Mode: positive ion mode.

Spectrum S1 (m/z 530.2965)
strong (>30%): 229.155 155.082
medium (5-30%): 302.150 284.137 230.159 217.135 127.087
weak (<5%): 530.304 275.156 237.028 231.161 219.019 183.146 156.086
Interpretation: C27H40N5O6+; most likely C27H39N5O6 as [M+H]+. No structure assigned. Likely class: Polypeptides. tR 3.5 min.
Ranked candidates for C27H39N5O6 [M+H]+: CCC(C)C(NC(=O)C1CCCN1C(=O)C(Cc1ccccc1)NC(=O)C1CCCN1C(=O)CN)C(=O)O (49%); CC(C)CC(NC(=O)C1CCCN1C(=O)C(Cc1ccccc1)NC(=O)C1CCCN1C(=O)CN)C(=O)O (21%); none of these (30%)
Peaks: 127.087 C6H11N2O+; 155.082 C7H11N2O2+; 229.155 C11H21N2O3+; 302.150 C16H20N3O3+

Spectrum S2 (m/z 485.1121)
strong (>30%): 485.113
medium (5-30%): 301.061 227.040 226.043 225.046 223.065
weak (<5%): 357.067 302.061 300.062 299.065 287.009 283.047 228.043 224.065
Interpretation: The ion is C23H21F3N2NaO3S+. Another ion of the same compound would help confirm this. tR 7.1 min.
Peaks: 224.065 C10H10F3NNa+; 226.043 C12H7F2NNa+; 485.113 C23H21F3N2NaO3S+ (precursor)

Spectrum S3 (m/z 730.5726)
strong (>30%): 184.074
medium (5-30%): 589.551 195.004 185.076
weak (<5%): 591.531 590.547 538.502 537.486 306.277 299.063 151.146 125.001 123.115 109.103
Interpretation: The ion is C41H81NO7P+. Likely class: Glycerophospholipids. tR 8.0 min.
Peaks: 184.074 C5H15NO4P+; 590.547 C38H72NO3+

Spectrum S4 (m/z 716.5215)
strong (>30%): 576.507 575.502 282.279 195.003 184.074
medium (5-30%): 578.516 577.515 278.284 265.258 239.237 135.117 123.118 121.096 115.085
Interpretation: The ion is C39H75NO8P+. Likely class: Glycerophospholipids. tR 8.0 min.
Peaks: 135.117 C10H15+; 184.074 C5H15NO4P+; 239.237 C16H31O+; 278.284 C19H36N+; 282.279 C18H36NO+; 575.502 C37H67O4+

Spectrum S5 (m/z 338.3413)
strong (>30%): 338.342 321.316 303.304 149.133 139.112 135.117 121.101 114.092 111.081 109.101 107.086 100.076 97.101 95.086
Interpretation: FA 22:1 amide, C22H43NO, [M+H]+ (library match). Belongs to fatty acid amide. tR 8.4 min.
Peaks: 95.086 C7H11+; 97.101 C7H13+; 100.076 C5H10NO+; 107.086 C8H11+; 109.101 C8H13+; 114.092 C6H12NO+; 121.101 C9H13+; 135.117 C10H15+; 139.112 C9H15O+; 149.133 C11H17+; 303.304 C22H39+ (loss of H2O + NH3); 321.316 C22H41O+ (loss of NH3); 338.342 C22H44NO+ (precursor)

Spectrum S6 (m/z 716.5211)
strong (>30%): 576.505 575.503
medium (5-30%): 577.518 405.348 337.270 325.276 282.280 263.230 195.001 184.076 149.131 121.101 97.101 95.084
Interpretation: The ion is C39H75NO8P+. Likely class: Glycerophospholipids. tR 8.6 min.
Peaks: 97.101 C7H13+; 121.101 C9H13+; 184.076 C12H10NO+; 282.280 C18H36NO+; 405.348 C23H50O3P+; 575.503 C37H67O4+; 577.518 C37H69O4+

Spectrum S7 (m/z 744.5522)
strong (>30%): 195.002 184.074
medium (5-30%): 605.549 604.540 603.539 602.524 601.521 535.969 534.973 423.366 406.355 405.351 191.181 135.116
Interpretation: The ion is C41H79NO8P+. Likely class: Glycerophospholipids. tR 8.6 min.
Peaks: 135.116 C10H15+; 184.074 C5H15NO4P+; 601.521 C39H69O4+; 604.540 C35H75NO4P+; 605.549 C39H73O4+

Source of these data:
Instrument: maXis
Method: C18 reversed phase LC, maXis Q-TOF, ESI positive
Run type: blank
Title: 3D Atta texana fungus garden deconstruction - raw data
